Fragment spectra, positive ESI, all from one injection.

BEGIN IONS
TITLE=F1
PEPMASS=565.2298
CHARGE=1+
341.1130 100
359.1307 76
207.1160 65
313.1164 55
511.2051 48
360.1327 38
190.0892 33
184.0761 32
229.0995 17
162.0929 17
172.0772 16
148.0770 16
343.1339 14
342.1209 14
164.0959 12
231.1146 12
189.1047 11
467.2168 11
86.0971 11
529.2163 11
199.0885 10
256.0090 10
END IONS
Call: Best formula C32H31F3N2O4 as [M+H]+; not identified further. Retention time: 4.1 min.
Peak assignments: 86.0971 = C5H12N+; 148.0770 = C6H11FNO2+; 162.0929 = C7H13FNO2+; 189.1047 = C8H14FN2O2+; 190.0892 = C11H11FN2+•; 207.1160 = C16H15+; 511.2051 = C30H30F3O4+ (loss of C2H2N2)

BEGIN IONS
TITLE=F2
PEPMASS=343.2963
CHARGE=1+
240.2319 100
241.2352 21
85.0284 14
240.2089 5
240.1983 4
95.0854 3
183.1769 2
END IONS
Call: Composition C19H39N2O3+; not identified further. Retention time: 4.2 min.
Peak assignments: 85.0284 = C4H5O2+; 240.2319 = C15H30NO+

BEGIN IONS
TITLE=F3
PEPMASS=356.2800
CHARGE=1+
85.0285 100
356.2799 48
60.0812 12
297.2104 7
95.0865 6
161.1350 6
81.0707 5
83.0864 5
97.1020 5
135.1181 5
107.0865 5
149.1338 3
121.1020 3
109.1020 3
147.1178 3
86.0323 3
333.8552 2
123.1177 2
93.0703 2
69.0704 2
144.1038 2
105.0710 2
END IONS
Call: Likely formula C20H37NO4 ([M+H]+, ion C20H38NO4+). Retention time: 4.4 min.
Peak assignments: 60.0812 = C3H10N+; 81.0707 = C6H9+; 83.0864 = C6H11+; 85.0285 = C4H5O2+; 95.0865 = C7H11+; 97.1020 = C7H13+; 107.0865 = C8H11+; 356.2799 = C20H38NO4+ (precursor)

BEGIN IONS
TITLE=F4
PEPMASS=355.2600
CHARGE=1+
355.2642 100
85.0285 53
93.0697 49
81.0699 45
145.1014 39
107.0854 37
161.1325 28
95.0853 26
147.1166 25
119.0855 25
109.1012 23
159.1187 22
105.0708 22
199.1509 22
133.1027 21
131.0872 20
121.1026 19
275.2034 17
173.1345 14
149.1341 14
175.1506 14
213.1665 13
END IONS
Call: Composition C24H35O2+; not identified further. Likely class: Steroids and steroid derivatives. Retention time: 4.4 min.
Peak assignments: 81.0699 = C6H9+; 85.0285 = C4H5O2+; 93.0697 = C7H9+; 95.0853 = C7H11+; 105.0708 = C8H9+; 107.0854 = C8H11+; 109.1012 = C8H13+; 119.0855 = C9H11+; 145.1014 = C11H13+; 147.1166 = C11H15+; 161.1325 = C12H17+; 355.2642 = C24H35O2+ (precursor)
Chance of each structure for C24H38O4 [M+H-2H2O]+: CC(CCC(=O)O)=C1CCC2C3C(O)CC4CC(O)CCC4(C)C3CCC12C, p=7%; CC(C=CC(=O)O)C1CCC2C3CC(O)C4CC(O)CCC4(C)C3CCC12C (in silico), p=3%; not listed, p=90%

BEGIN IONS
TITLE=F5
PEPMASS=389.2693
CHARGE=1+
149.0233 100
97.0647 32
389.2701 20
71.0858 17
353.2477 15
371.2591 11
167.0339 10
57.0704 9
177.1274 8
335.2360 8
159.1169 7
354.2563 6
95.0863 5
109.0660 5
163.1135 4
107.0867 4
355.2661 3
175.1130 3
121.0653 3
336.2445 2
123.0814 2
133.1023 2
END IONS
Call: Composition C24H37O4+; not identified further. Retention time: 4.5 min.
Peak assignments: 57.0704 = C4H9+; 71.0858 = C5H11+; 95.0863 = C7H11+; 97.0647 = C6H9O+; 149.0233 = C8H5O3+; 159.1169 = C12H15+; 167.0339 = C8H7O4+; 177.1274 = C12H17O+; 335.2360 = C24H31O+ (loss of 3 H2O); 353.2477 = C24H33O2+ (loss of 2 H2O); 371.2591 = C24H35O3+ (loss of H2O); 389.2701 = C24H37O4+ (precursor)

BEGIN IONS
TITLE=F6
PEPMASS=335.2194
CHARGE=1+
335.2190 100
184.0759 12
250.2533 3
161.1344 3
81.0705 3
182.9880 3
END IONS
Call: Not annotated. Retention time: 4.5 min.

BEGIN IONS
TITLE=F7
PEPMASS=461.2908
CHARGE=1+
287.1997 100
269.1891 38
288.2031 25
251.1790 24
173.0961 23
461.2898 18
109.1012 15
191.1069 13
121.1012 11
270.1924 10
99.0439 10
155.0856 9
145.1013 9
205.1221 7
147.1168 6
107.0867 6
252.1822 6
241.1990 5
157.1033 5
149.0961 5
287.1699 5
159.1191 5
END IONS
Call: Likely formula C27H40O6 ([M+H]+, ion C27H41O6+). Likely class: Steroids and steroid derivatives. Retention time: 4.5 min.
Peak assignments: 99.0439 = C5H7O2+; 107.0867 = C8H11+; 109.1012 = C8H13+; 121.1012 = C9H13+; 145.1013 = C11H13+; 147.1168 = C11H15+; 149.0961 = C10H13O+; 155.0856 = C12H11+; 173.0961 = C12H13O+; 191.1069 = C12H15O2+; 205.1221 = C13H17O2+; 251.1790 = C19H23+; 269.1891 = C19H25O+; 287.1997 = C19H27O2+; 461.2898 = C27H41O6+ (precursor)

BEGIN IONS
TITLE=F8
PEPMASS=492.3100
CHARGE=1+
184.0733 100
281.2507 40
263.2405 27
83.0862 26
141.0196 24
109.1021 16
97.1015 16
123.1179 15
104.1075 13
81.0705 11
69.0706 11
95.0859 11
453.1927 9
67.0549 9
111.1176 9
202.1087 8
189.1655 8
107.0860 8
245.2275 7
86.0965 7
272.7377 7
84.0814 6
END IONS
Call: [M+H]+ of LPC 16:2, C24H46NO7P (rule-based lipid annotation). Double-bond position and branching are not determined. Retention time: 4.7 min.
Peak assignments: 67.0549 = C5H7+; 69.0706 = C5H9+; 81.0705 = C6H9+; 83.0862 = C6H11+; 84.0814 = C5H10N+; 86.0965 = C5H12N+; 95.0859 = C7H11+; 97.1015 = C7H13+; 104.1075 = C5H14NO+; 107.0860 = C8H11+; 109.1021 = C8H13+; 111.1176 = C8H15+; 123.1179 = C9H15+; 184.0733 = C5H15NO4P+; 202.1087 = C9H16NO4+; 245.2275 = C18H29+

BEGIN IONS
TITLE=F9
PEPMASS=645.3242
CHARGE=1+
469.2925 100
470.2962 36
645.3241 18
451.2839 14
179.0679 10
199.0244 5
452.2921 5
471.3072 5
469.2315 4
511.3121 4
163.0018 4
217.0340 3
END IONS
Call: Likely formula C33H50O11 ([M+Na]+, ion C33H50NaO11+). Likely class: Steroids and steroid derivatives. Retention time: 4.7 min.
Peak assignments: 179.0679 = C8H12NaO3+; 199.0244 = C8H7O6+; 469.2925 = C27H42NaO5+; 645.3241 = C33H50NaO11+ (precursor)

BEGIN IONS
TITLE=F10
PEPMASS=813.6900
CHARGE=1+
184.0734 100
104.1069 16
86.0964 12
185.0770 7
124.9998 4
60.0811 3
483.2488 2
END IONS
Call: [M+H]+ of SM 42:2;O2, C47H93N2O6P. Retention time: 5.0 min.
Peak assignments: 86.0964 = C5H12N+; 104.1069 = C5H14NO+; 124.9998 = C2H6O4P+; 184.0734 = C5H15NO4P+

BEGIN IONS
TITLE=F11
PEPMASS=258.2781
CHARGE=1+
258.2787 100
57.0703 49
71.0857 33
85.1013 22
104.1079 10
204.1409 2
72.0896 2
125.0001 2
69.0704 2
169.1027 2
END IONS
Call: Likely formula C16H35NO ([M+H]+, ion C16H36NO+). Retention time: 5.1 min.
Peak assignments: 57.0703 = C4H9+; 71.0857 = C5H11+; 85.1013 = C6H13+; 104.1079 = C5H14NO+; 258.2787 = C16H36NO+ (precursor)

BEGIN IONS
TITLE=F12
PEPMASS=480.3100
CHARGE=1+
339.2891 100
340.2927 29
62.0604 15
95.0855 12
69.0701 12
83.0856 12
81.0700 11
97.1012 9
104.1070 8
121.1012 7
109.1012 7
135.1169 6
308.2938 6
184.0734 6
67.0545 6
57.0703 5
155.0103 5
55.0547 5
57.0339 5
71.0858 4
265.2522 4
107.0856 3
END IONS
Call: Composition C23H47NO7P+; not identified further. Likely class: Glycerophospholipids. Retention time: 5.1 min.
Peak assignments: 55.0547 = C4H7+; 57.0339 = C3H5O+; 57.0703 = C4H9+; 62.0604 = C2H8NO+; 67.0545 = C5H7+; 69.0701 = C5H9+; 81.0700 = C6H9+; 83.0856 = C6H11+; 95.0855 = C7H11+; 97.1012 = C7H13+; 104.1070 = C5H14NO+; 109.1012 = C8H13+; 121.1012 = C9H13+; 135.1169 = C10H15+; 155.0103 = C3H8O5P+; 184.0734 = C5H15NO4P+; 308.2938 = C20H38NO+; 339.2891 = C21H39O3+

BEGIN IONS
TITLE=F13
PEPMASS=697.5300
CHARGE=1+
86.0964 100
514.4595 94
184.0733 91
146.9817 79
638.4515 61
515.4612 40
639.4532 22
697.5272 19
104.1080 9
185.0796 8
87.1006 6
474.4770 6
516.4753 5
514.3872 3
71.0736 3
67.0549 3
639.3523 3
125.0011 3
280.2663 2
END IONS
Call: Composition C37H75N2NaO6P+; not identified further. Retention time: 5.2 min.
Peak assignments: 86.0964 = C5H12N+; 104.1080 = C5H14NO+; 146.9817 = C2H5NaO4P+; 638.4515 = C34H66NNaO6P+ (loss of C3H9N); 697.5272 = C37H75N2NaO6P+ (precursor)

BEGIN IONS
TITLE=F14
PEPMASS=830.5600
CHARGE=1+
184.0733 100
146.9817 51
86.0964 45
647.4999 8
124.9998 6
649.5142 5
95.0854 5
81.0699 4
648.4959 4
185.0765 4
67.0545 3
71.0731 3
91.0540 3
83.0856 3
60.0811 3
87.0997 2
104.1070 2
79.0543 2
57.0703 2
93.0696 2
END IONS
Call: Composition C46H82NNaO8P+; not identified further. Likely class: Glycerophospholipids. Retention time: 5.3 min.
Peak assignments: 81.0699 = C6H9+; 86.0964 = C5H12N+; 95.0854 = C7H11+; 146.9817 = C2H5NaO4P+

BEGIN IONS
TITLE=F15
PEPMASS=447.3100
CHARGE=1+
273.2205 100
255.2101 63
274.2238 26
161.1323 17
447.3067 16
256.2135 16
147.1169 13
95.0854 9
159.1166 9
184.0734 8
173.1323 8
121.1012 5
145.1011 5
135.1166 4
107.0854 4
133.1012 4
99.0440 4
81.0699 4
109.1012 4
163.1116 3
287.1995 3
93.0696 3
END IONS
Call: Likely formula C27H42O5 ([M+H]+, ion C27H43O5+). Retention time: 5.3 min.
Peak assignments: 95.0854 = C7H11+; 99.0440 = C5H7O2+; 107.0854 = C8H11+; 121.1012 = C9H13+; 133.1012 = C10H13+; 135.1166 = C10H15+; 145.1011 = C11H13+; 147.1169 = C11H15+; 159.1166 = C12H15+; 161.1323 = C12H17+; 173.1323 = C13H17+; 255.2101 = C19H27+; 273.2205 = C19H29O+; 447.3067 = C27H43O5+ (precursor)
Chance of each structure for C27H42O5 [M+H]+: CC1COC2(OC3CC4C5CCC6CC(O)CCC6(C)C5CCC4(C)C3C2C)C(O)C1=O, p=30%; CC1C2C(CC3C4CCC5CC(O)CCC5(C)C4CCC32C)OC12CCC(C(=O)O)CO2 (in silico), p=4%; not listed, p=66%

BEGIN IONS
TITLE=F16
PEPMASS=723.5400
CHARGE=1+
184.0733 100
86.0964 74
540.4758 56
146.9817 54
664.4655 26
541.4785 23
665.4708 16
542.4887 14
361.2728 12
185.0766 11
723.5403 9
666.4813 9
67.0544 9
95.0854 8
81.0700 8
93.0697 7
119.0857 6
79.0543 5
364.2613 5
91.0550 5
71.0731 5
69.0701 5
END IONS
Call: Composition C39H77N2NaO6P+; not identified further. Likely class: Sphingolipids. Retention time: 5.4 min.
Peak assignments: 67.0544 = C5H7+; 69.0701 = C5H9+; 79.0543 = C6H7+; 81.0700 = C6H9+; 86.0964 = C5H12N+; 91.0550 = C7H7+; 93.0697 = C7H9+; 95.0854 = C7H11+; 119.0857 = C9H11+; 146.9817 = C2H5NaO4P+; 664.4655 = C36H68NNaO6P+ (loss of C3H9N); 666.4813 = C36H70NNaO6P+ (loss of C3H7N); 723.5403 = C39H77N2NaO6P+ (precursor)

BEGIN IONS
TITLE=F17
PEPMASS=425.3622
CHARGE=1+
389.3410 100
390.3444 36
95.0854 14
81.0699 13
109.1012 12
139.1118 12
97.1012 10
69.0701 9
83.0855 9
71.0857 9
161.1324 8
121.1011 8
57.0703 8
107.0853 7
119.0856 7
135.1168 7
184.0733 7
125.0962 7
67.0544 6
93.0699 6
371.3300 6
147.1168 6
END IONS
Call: Likely formula C26H48O4 ([M+H]+, ion C26H49O4+). Likely class: Fatty Acyls. Retention time: 5.5 min.
Peak assignments: 57.0703 = C4H9+; 67.0544 = C5H7+; 69.0701 = C5H9+; 71.0857 = C5H11+; 81.0699 = C6H9+; 83.0855 = C6H11+; 93.0699 = C7H9+; 95.0854 = C7H11+; 97.1012 = C7H13+; 107.0853 = C8H11+; 109.1012 = C8H13+; 119.0856 = C9H11+; 121.1011 = C9H13+; 125.0962 = C8H13O+; 135.1168 = C10H15+; 139.1118 = C9H15O+; 147.1168 = C11H15+; 161.1324 = C12H17+; 371.3300 = C26H43O+ (loss of 3 H2O); 389.3410 = C26H45O2+ (loss of 2 H2O)

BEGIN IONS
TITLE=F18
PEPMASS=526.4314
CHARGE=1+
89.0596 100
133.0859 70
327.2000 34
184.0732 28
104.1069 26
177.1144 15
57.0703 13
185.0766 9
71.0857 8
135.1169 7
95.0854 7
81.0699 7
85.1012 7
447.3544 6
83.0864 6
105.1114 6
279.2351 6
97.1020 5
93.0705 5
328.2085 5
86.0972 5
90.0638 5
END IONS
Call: Composition C27H60NO8+; not identified further. Likely class: Organooxygen compounds. Retention time: 5.5 min.
Peak assignments: 57.0703 = C4H9+; 71.0857 = C5H11+; 81.0699 = C6H9+; 83.0864 = C6H11+; 85.1012 = C6H13+; 93.0705 = C7H9+; 95.0854 = C7H11+; 97.1020 = C7H13+; 135.1169 = C10H15+; 184.0732 = C9H12O4+•; 327.2000 = C14H31O8+

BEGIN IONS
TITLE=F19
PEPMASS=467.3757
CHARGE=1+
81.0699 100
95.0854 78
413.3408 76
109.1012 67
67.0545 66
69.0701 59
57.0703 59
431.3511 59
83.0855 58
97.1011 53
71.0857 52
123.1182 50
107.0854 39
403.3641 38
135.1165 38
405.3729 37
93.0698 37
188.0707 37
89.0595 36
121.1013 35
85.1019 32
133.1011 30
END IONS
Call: Composition C28H51O5+; not identified further. Retention time: 5.6 min.
Peak assignments: 57.0703 = C4H9+; 67.0545 = C5H7+; 69.0701 = C5H9+; 71.0857 = C5H11+; 81.0699 = C6H9+; 83.0855 = C6H11+; 85.1019 = C6H13+; 93.0698 = C7H9+; 95.0854 = C7H11+; 97.1011 = C7H13+; 107.0854 = C8H11+; 109.1012 = C8H13+; 121.1013 = C9H13+; 133.1011 = C10H13+; 135.1165 = C10H15+; 405.3729 = C27H49O2+ (loss of CH2O3); 413.3408 = C28H45O2+ (loss of 3 H2O); 431.3511 = C28H47O3+ (loss of 2 H2O)

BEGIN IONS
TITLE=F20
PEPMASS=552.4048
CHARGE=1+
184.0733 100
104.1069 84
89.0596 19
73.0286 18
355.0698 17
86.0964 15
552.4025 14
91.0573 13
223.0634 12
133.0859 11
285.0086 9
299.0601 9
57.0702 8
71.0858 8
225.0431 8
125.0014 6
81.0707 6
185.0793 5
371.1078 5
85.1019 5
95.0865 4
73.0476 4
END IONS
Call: LPC 20:0, C28H58NO7P, [M+H]+; lysophosphatidylcholine by its class-specific fragments. Retention time: 5.6 min.
Peak assignments: 57.0702 = C4H9+; 71.0858 = C5H11+; 73.0286 = C3H5O2+; 81.0707 = C6H9+; 85.1019 = C6H13+; 86.0964 = C5H12N+; 95.0865 = C7H11+; 104.1069 = C5H14NO+; 184.0733 = C5H15NO4P+; 552.4025 = C28H59NO7P+ (precursor)

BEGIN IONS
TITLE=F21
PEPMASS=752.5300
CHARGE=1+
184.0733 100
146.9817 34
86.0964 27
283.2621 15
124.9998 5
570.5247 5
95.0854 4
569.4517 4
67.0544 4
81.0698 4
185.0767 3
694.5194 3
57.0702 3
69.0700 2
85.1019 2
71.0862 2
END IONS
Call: No annotation. Retention time: 5.6 min.

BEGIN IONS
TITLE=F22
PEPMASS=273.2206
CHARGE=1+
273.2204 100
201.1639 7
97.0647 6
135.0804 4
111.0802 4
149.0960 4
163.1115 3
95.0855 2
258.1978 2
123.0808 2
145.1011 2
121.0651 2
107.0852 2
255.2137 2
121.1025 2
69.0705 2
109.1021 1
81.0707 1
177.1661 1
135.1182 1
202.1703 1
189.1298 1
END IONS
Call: Likely formula C19H28O ([M+H]+, ion C19H29O+). Retention time: 5.6 min.
Peak assignments: 69.0705 = C5H9+; 81.0707 = C6H9+; 95.0855 = C7H11+; 97.0647 = C6H9O+; 107.0852 = C8H11+; 109.1021 = C8H13+; 111.0802 = C7H11O+; 121.0651 = C8H9O+; 123.0808 = C8H11O+; 135.0804 = C9H11O+; 145.1011 = C11H13+; 149.0960 = C10H13O+; 163.1115 = C11H15O+; 201.1639 = C15H21+ (loss of C4H8O); 202.1703 = C15H22+•; 258.1978 = C18H26O+•; 273.2204 = C19H29O+ (precursor)

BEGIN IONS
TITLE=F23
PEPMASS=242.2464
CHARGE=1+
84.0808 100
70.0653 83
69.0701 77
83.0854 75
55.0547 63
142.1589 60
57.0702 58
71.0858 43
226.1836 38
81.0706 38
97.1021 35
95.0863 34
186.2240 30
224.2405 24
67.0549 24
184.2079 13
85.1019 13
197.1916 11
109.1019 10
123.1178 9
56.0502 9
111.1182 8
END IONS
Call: Ion C15H32NO+; neutral C15H31NO, RDBE 1; structure open. Retention time: 5.7 min.
Peak assignments: 55.0547 = C4H7+; 56.0502 = C3H6N+; 57.0702 = C4H9+; 67.0549 = C5H7+; 69.0701 = C5H9+; 70.0653 = C4H8N+; 71.0858 = C5H11+; 81.0706 = C6H9+; 83.0854 = C6H11+; 84.0808 = C5H10N+; 85.1019 = C6H13+; 95.0863 = C7H11+; 97.1021 = C7H13+; 109.1019 = C8H13+; 123.1178 = C9H15+; 142.1589 = C9H20N+

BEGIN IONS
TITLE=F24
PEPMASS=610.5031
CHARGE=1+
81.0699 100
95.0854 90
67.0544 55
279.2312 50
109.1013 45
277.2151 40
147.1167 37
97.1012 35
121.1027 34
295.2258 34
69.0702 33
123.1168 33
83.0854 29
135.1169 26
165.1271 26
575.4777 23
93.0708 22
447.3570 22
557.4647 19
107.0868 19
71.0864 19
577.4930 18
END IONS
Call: Composition C36H68NO6+; not identified further. Retention time: 5.7 min.
Peak assignments: 67.0544 = C5H7+; 69.0702 = C5H9+; 71.0864 = C5H11+; 81.0699 = C6H9+; 83.0854 = C6H11+; 93.0708 = C7H9+; 95.0854 = C7H11+; 97.1012 = C7H13+; 109.1013 = C8H13+; 123.1168 = C9H15+; 135.1169 = C10H15+; 147.1167 = C11H15+; 165.1271 = C11H17O+; 277.2151 = C18H29O2+; 279.2312 = C18H31O2+; 295.2258 = C18H31O3+

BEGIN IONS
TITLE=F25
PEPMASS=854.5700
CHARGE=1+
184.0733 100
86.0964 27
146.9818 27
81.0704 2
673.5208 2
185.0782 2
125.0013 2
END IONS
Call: [M+H]+ of PC 42:10, C50H80NO8P. Retention time: 5.8 min.
Peak assignments: 86.0964 = C5H12N+; 184.0733 = C5H15NO4P+

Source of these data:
Organism or sample type: Homo sapiens
Acquired on: Q Exactive
Preparation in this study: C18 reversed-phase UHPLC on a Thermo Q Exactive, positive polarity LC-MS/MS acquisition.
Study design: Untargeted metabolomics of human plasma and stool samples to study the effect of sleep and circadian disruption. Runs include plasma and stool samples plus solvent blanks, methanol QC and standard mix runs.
Material: blood plasma
Method: C18 RP-UHPLC, positive mode, Q Exactive
Study: ONR HumanStudy
